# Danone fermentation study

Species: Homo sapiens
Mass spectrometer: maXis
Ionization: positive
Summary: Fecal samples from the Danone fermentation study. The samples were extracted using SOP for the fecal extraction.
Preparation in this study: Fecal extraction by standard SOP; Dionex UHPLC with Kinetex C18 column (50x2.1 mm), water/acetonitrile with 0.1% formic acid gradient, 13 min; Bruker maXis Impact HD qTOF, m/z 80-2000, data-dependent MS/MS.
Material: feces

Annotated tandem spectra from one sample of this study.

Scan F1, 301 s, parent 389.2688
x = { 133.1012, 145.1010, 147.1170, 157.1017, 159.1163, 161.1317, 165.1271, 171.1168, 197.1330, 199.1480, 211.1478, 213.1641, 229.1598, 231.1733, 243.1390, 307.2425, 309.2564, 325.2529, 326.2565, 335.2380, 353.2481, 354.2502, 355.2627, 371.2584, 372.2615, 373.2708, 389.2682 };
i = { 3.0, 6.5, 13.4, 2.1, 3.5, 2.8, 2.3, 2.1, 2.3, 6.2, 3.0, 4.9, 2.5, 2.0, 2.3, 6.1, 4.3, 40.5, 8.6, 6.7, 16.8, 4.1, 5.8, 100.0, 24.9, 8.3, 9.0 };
label = ["", "C11H13+", "C11H15+", "", "", "", "", "", "", "C15H19+", "", "C16H21+", "", "", "", "C23H31+ (loss of CH6O4)", "C23H33+ (loss of CH4O4)", "C23H33O+ (loss of CH2O2 + H2O)", "", "C24H31O+ (loss of 3 H2O)", "C24H33O2+ (loss of 2 H2O)", "", "", "C24H35O3+ (loss of H2O)", "", "", "precursor"]
Assignment: The ion is C24H37O4+. (p = 1.00)

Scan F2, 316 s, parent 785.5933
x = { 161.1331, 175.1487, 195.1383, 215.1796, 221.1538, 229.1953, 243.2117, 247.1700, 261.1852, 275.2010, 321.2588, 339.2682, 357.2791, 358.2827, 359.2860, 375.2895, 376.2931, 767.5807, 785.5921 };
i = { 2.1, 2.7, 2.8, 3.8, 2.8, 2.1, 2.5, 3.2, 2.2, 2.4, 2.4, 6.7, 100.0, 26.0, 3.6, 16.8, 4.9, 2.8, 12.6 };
label = ["", "", "", "", "", "", "", "", "", "", "", "C24H35O+", "C24H37O2+", "", "", "C24H39O3+", "", "", "precursor"]
Assignment: The ion is C48H81O8+. Likely class: Steroids and steroid derivatives. (p = 1.00)

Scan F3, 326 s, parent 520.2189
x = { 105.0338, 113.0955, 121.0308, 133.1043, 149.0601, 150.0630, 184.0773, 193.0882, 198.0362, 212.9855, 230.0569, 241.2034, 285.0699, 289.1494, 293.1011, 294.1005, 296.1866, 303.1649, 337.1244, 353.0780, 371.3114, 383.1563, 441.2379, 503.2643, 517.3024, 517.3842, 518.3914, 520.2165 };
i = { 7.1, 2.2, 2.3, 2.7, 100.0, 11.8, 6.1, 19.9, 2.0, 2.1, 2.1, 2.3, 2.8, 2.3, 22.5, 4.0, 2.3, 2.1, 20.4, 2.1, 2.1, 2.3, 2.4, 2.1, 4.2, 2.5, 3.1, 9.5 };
label = ["C7H5O+", "", "", "", "C9H9O2+", "", "", "C14H11N+•", "", "", "", "", "", "", "C15H17O6+", "", "", "", "", "", "", "", "", "", "", "", "", "precursor"]
Assignment: C26H34NO10+; most likely C26H30O10 as [M+NH4]+. No structure assigned. Likely class: Benzene and substituted derivatives. (p = 0.93).
Candidates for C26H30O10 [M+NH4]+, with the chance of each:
- O=C(CCC(=O)OCCOCCOC(=O)c1ccccc1)OCCOCCOC(=O)c1ccccc1 (in silico), p=0.23
- not listed, p=0.77

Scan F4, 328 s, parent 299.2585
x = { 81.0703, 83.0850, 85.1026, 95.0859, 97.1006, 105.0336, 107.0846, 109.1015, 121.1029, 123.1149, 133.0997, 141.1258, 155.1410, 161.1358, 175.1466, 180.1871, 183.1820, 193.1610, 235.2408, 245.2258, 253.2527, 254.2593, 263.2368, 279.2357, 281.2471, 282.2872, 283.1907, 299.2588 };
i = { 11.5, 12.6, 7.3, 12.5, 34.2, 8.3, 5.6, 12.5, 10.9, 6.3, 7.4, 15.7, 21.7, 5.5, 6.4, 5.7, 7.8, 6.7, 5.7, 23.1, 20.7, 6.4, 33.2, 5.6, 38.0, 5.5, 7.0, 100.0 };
label = ["C6H9+", "C6H11+", "", "C7H11+", "C7H13+", "", "C8H11+", "C8H13+", "", "", "", "", "", "", "", "", "", "", "", "C18H29+ (loss of 3 H2O)", "C17H33O+ (loss of CH2O2)", "", "C18H31O+ (loss of 2 H2O)", "", "C18H33O2+ (loss of H2O)", "", "", "precursor"]
Assignment: The ion is C18H35O3+. (p = 1.00)

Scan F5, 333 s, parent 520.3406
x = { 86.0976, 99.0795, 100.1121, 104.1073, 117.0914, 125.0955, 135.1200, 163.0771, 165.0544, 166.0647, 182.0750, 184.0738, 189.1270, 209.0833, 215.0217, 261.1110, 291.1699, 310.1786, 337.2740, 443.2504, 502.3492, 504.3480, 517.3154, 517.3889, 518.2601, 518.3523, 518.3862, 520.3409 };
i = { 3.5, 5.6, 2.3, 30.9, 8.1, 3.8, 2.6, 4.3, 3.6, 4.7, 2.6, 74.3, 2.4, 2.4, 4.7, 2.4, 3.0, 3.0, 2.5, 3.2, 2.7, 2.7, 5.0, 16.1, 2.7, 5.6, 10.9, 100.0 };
label = ["", "C6H11O+", "", "C5H14NO+", "C6H13O2+", "C8H13O+", "", "", "C9H9O3+", "C12H8N+", "", "C5H15NO4P+", "", "", "", "", "", "C13H29NO5P+", "", "", "", "", "", "", "", "", "", "precursor"]
Assignment: lysophosphatidylcholine; LPC 18:2; C26H50NO7P; [M+H]+.

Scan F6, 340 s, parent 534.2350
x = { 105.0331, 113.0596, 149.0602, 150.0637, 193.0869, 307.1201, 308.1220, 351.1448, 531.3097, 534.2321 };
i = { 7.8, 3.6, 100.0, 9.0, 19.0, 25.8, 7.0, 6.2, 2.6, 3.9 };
label = ["C7H5O+", "", "C9H9O2+", "", "", "C19H17NO3+•", "", "C18H23O7+", "", "precursor"]
Assignment: The ion is C27H36NO10+. Likely class: Benzene and substituted derivatives. (p = 0.98)

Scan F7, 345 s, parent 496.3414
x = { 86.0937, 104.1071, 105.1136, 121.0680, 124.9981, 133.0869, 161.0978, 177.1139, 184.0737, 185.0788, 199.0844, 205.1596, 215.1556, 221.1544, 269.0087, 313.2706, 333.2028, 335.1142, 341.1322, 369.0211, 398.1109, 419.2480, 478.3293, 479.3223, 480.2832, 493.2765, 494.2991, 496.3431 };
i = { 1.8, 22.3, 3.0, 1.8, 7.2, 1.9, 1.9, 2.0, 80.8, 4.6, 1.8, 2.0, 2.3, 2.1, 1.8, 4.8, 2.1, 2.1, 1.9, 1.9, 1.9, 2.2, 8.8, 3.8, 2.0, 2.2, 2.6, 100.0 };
label = ["", "C5H14NO+", "", "", "", "", "", "", "C5H15NO4P+", "", "", "", "", "", "", "", "", "", "", "", "", "", "C24H49NO6P+ (loss of H2O)", "", "", "", "", "precursor"]
Assignment: [M+H]+ of LPC 16:0, C24H50NO7P (rule-based lipid annotation).

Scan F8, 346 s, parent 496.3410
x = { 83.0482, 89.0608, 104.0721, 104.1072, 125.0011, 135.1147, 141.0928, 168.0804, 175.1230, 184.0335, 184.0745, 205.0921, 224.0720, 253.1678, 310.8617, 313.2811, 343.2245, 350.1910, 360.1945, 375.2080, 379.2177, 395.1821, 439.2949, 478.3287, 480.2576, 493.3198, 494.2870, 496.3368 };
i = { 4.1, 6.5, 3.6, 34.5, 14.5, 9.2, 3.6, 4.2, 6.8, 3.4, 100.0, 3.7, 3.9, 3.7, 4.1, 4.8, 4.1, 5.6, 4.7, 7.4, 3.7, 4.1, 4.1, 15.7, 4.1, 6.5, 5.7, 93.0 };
label = ["C5H7O+", "", "", "C5H14NO+", "", "", "", "C12H10N+", "", "", "C12H10NO+", "", "", "", "", "", "C15H36O6P+", "", "", "", "", "", "", "C24H49NO6P+ (loss of H2O)", "", "", "", "precursor"]
Assignment: lysophosphatidylcholine; LPC 16:0; C24H50NO7P; [M+H]+.

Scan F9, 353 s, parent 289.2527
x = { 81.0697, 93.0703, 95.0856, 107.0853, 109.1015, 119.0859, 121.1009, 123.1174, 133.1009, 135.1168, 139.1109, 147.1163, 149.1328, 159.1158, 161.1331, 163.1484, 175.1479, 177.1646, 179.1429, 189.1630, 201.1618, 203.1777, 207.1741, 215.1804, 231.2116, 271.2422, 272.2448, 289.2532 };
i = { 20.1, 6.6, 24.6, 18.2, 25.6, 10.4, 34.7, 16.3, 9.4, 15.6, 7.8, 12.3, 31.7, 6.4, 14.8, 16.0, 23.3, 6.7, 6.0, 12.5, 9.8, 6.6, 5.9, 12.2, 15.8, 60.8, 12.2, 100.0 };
label = ["C6H9+", "C7H9+", "C7H11+", "C8H11+", "C8H13+", "C9H11+", "C9H13+", "C9H15+", "C10H13+", "C10H15+", "C9H15O+", "C11H15+", "C11H17+", "C12H15+", "C12H17+", "C12H19+", "C13H19+", "C13H21+", "C12H19O+", "C14H21+", "", "", "C14H23O+ (loss of C6H10)", "", "", "C20H31+ (loss of H2O)", "", "precursor"]
Assignment: The ion is C20H33O+. (p = 1.00)

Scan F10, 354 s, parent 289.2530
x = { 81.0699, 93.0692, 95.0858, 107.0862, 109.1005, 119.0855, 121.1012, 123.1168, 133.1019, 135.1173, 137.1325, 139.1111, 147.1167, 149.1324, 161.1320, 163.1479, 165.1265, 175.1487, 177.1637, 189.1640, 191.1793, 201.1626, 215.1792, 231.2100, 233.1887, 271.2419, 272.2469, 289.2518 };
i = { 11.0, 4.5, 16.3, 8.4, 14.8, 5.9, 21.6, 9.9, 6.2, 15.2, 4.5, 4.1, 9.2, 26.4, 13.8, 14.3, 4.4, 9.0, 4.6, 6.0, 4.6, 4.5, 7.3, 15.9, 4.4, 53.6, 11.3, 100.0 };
label = ["C6H9+", "C7H9+", "C7H11+", "C8H11+", "C8H13+", "C9H11+", "C9H13+", "C9H15+", "C10H13+", "C10H15+", "C10H17+", "C9H15O+", "C11H15+", "C11H17+", "C12H17+", "C12H19+", "C11H17O+", "C13H19+", "C13H21+", "C14H21+", "C14H23+ (loss of C6H10O)", "", "C16H23+ (loss of C4H10O)", "C17H27+ (loss of C3H6O)", "", "C20H31+ (loss of H2O)", "", "precursor"]
Assignment: The ion is C20H33O+. (p = 1.00)

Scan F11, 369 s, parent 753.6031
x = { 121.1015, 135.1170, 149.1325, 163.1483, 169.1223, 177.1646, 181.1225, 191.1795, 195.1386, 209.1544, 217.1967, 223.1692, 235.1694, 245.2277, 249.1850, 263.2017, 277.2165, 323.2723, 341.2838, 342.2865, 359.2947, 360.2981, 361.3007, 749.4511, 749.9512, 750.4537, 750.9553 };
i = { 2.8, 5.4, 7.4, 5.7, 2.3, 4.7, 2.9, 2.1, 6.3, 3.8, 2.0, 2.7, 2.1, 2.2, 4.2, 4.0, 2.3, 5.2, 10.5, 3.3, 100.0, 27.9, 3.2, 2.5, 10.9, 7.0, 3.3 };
label = ["", "C10H15+", "C11H17+", "C12H19+", "", "C13H21+", "", "", "C12H19O2+", "", "", "", "", "", "C16H25O2+", "", "", "C24H35+", "C24H37O+", "", "C24H39O2+", "", "", "", "", "", ""]
Assignment: The ion is C48H81O6+. (p = 1.00)

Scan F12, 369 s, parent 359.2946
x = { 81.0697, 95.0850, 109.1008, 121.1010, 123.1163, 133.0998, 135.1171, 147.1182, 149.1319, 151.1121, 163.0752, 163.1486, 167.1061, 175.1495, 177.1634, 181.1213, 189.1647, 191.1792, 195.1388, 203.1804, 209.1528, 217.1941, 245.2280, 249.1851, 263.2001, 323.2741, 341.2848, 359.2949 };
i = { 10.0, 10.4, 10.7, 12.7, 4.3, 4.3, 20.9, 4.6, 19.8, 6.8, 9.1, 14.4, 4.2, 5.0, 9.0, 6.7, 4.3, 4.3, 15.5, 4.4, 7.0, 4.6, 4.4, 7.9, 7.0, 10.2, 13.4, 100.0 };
label = ["C6H9+", "C7H11+", "C8H13+", "C9H13+", "C9H15+", "", "C10H15+", "", "C11H17+", "C10H15O+", "C10H11O2+", "C12H19+", "C10H15O2+", "", "C13H21+", "C11H17O2+", "", "C14H23+", "C12H19O2+", "", "C13H21O2+", "C16H25+", "", "C16H25O2+", "C17H27O2+ (loss of C7H12)", "C24H35+ (loss of 2 H2O)", "C24H37O+ (loss of H2O)", "precursor"]
Assignment: The ion is C24H39O2+. Likely class: Steroids and steroid derivatives. (p = 1.00)

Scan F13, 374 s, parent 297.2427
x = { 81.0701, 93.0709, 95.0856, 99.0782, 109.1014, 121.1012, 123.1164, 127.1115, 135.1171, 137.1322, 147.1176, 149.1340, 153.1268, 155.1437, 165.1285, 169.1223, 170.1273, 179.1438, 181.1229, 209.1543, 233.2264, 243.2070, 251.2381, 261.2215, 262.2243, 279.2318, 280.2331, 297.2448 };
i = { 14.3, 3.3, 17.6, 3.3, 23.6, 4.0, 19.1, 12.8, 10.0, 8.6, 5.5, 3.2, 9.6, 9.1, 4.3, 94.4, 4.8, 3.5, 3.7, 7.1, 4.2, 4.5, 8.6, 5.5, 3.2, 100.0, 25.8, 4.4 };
label = ["C6H9+", "", "C7H11+", "", "C8H13+", "C9H13+", "C9H15+", "C8H15O+", "C10H15+", "C10H17+", "C11H15+", "", "C10H17O+", "C10H19O+", "", "C10H17O2+", "", "", "", "C13H21O2+ (loss of C5H12O)", "C17H29+ (loss of CH2O2 + H2O)", "", "", "C18H29O+ (loss of 2 H2O)", "", "C18H31O2+ (loss of H2O)", "", "precursor"]
Assignment: The ion is C18H33O3+. (p = 1.00)

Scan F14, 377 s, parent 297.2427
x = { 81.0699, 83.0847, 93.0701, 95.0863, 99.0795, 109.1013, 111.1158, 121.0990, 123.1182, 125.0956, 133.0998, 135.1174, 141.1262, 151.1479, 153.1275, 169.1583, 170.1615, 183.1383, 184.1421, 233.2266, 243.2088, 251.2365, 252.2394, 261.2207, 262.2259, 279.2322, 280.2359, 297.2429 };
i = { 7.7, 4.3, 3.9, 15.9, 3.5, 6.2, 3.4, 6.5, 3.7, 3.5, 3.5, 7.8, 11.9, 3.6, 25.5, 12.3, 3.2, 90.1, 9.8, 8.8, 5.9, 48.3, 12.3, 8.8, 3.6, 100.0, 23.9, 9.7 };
label = ["C6H9+", "C6H11+", "", "C7H11+", "", "C8H13+", "", "", "", "", "", "C10H15+", "", "", "C10H17O+", "C11H21O+", "", "C11H19O2+", "", "C17H29+ (loss of CH2O2 + H2O)", "", "C17H31O+ (loss of CH2O2)", "", "C18H29O+ (loss of 2 H2O)", "", "C18H31O2+ (loss of H2O)", "", "precursor"]
Assignment: The ion is C18H33O3+. (p = 1.00)

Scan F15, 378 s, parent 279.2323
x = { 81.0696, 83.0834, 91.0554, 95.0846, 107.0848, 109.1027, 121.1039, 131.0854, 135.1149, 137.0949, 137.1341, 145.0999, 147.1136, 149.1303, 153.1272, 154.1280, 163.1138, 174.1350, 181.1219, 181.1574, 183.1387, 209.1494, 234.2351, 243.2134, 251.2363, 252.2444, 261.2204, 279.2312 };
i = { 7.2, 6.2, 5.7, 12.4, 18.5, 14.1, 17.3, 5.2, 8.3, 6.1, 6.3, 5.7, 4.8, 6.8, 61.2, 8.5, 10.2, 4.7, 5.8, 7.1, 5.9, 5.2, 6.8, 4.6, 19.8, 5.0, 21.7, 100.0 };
label = ["C6H9+", "", "", "C7H11+", "C8H11+", "", "", "C10H11+", "", "", "", "", "", "", "C10H17O+", "", "", "", "C11H17O2+ (loss of C7H14)", "", "C11H19O2+ (loss of C7H12)", "", "", "", "C17H31O+ (loss of CO)", "", "C18H29O+ (loss of H2O)", "precursor"]
Assignment: The ion is C18H31O2+. (p = 0.98)

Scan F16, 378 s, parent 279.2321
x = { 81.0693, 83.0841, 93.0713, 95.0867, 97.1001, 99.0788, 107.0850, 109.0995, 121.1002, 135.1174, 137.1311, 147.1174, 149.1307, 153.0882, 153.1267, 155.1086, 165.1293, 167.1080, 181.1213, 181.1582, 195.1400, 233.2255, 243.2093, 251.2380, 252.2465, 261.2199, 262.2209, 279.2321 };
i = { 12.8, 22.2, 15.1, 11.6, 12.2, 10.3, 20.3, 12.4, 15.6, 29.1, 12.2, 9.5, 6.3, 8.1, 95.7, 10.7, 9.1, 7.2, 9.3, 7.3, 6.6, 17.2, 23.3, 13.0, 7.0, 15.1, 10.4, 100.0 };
label = ["C6H9+", "", "", "", "C7H13+", "", "C8H11+", "", "C9H13+", "C10H15+", "", "C11H15+", "", "", "C10H17O+", "", "", "", "C11H17O2+ (loss of C7H14)", "C12H21O+ (loss of C6H10O)", "", "C17H29+ (loss of CH2O2)", "", "", "", "", "", "precursor"]
Assignment: The ion is C18H31O2+. (p = 1.00)

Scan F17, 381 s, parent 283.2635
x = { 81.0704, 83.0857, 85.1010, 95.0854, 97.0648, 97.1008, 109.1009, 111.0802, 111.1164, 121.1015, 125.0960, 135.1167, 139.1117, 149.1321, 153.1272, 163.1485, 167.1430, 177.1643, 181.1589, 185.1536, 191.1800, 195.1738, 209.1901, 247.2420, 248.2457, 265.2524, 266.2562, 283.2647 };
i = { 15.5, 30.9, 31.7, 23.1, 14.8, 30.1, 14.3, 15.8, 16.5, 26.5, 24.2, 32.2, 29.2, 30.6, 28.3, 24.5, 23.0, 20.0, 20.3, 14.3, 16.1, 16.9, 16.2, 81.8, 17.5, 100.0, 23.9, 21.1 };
label = ["C6H9+", "C6H11+", "C6H13+", "C7H11+", "C6H9O+", "C7H13+", "C8H13+", "C7H11O+", "C8H15+", "C9H13+", "C8H13O+", "C10H15+", "C9H15O+", "C11H17+", "C10H17O+", "", "C11H19O+", "", "C12H21O+", "C11H21O2+ (loss of C7H14)", "", "C13H23O+ (loss of C5H12O)", "C14H25O+ (loss of C4H10O)", "C18H31+ (loss of 2 H2O)", "", "C18H33O+ (loss of H2O)", "", "precursor"]
Assignment: The ion is C18H35O2+. (p = 1.00)

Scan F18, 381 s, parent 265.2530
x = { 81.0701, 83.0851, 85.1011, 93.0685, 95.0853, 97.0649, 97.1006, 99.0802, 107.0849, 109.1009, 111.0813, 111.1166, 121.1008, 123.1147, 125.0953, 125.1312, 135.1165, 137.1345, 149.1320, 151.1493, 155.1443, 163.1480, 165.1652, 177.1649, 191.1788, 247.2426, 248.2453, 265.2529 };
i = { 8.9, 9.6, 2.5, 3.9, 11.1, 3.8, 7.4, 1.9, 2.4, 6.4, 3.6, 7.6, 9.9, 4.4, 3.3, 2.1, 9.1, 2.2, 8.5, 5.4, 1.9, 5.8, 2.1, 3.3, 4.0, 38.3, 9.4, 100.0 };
label = ["C6H9+", "C6H11+", "C6H13+", "", "C7H11+", "C6H9O+", "C7H13+", "C6H11O+", "C8H11+", "C8H13+", "C7H11O+", "C8H15+", "C9H13+", "", "C8H13O+", "", "C10H15+", "", "C11H17+", "", "", "C12H19+", "", "", "C14H23+ (loss of C4H10O)", "C18H31+ (loss of H2O)", "", "precursor"]
Assignment: The ion is C18H33O+. Likely class: Fatty Acyls. (p = 1.00)

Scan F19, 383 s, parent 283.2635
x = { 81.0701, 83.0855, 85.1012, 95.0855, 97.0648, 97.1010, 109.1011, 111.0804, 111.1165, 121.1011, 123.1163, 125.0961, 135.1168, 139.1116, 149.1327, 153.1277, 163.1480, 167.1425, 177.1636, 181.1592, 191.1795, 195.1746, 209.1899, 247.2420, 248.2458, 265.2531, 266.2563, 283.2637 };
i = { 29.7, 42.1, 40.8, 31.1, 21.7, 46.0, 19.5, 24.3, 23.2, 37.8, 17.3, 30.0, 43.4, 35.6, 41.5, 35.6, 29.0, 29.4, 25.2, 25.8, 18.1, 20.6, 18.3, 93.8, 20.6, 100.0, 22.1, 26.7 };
label = ["C6H9+", "C6H11+", "C6H13+", "C7H11+", "C6H9O+", "C7H13+", "C8H13+", "C7H11O+", "C8H15+", "C9H13+", "C9H15+", "C8H13O+", "C10H15+", "C9H15O+", "C11H17+", "C10H17O+", "", "C11H19O+", "", "C12H21O+", "", "C13H23O+ (loss of C5H12O)", "C14H25O+ (loss of C4H10O)", "C18H31+ (loss of 2 H2O)", "", "C18H33O+ (loss of H2O)", "", "precursor"]
Assignment: The ion is C18H35O2+. (p = 1.00)

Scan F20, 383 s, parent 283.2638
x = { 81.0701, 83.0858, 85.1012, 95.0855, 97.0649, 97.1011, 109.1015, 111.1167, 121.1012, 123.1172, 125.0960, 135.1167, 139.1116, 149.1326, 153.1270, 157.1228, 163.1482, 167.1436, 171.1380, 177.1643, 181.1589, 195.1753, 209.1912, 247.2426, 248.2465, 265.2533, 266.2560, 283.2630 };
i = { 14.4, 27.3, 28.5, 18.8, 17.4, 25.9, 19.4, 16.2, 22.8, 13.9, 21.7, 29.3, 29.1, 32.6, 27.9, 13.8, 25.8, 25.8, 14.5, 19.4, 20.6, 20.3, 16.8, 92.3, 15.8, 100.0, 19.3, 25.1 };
label = ["C6H9+", "C6H11+", "C6H13+", "C7H11+", "C6H9O+", "C7H13+", "C8H13+", "C8H15+", "C9H13+", "C9H15+", "C8H13O+", "C10H15+", "C9H15O+", "C11H17+", "C10H17O+", "C9H17O2+", "", "C11H19O+", "C10H19O2+", "", "C12H21O+", "", "", "C18H31+ (loss of 2 H2O)", "", "C18H33O+ (loss of H2O)", "", "precursor"]
Assignment: The ion is C18H35O2+. (p = 1.00)

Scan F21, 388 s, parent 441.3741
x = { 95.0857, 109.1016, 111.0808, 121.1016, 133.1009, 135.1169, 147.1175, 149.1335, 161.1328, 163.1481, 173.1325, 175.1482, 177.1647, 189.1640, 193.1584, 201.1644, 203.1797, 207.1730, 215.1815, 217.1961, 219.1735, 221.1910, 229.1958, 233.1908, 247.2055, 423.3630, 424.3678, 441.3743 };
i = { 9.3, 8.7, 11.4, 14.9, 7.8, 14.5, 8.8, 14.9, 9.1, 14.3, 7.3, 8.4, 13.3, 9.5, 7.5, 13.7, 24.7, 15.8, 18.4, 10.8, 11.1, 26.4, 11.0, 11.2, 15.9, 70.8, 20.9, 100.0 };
label = ["C7H11+", "C8H13+", "C7H11O+", "C9H13+", "C10H13+", "C10H15+", "C11H15+", "", "C12H17+", "C12H19+", "C13H17+", "C13H19+", "", "C14H21+", "C13H21O+", "C15H21+", "C15H23+", "", "", "", "C15H23O+", "", "C17H25+", "C16H25O+", "C17H27O+", "C30H47O+ (loss of H2O)", "", "precursor"]
Assignment: The ion is C30H49O2+. Likely class: Prenol lipids. (p = 1.00)

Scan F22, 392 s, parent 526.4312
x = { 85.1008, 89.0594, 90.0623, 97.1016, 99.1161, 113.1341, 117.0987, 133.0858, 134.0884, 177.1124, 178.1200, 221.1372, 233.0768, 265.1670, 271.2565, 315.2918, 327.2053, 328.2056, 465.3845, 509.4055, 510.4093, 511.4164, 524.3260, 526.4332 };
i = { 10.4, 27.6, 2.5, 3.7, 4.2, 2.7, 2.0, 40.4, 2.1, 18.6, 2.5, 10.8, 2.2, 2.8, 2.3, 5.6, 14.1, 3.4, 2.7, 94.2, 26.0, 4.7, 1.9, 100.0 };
label = ["C6H13+", "", "", "", "C7H15+", "", "", "", "", "", "", "", "", "", "", "", "", "", "", "C27H57O8+ (loss of NH3)", "", "", "", "precursor"]
Assignment: C27H60NO8+; most likely C27H56O8 as [M+NH4]+. No structure assigned. Likely class: Organooxygen compounds. (p = 0.91).
Candidates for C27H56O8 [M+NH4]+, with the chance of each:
- CCCCCCCCCCCCCOCCOCCOCCOCCOCCOCCOCCO, p=0.23
- CC(C)CCCCCCCCCCOCCOCCOCCOCCOCCOCCOCCO, p=0.16
- not listed, p=0.61
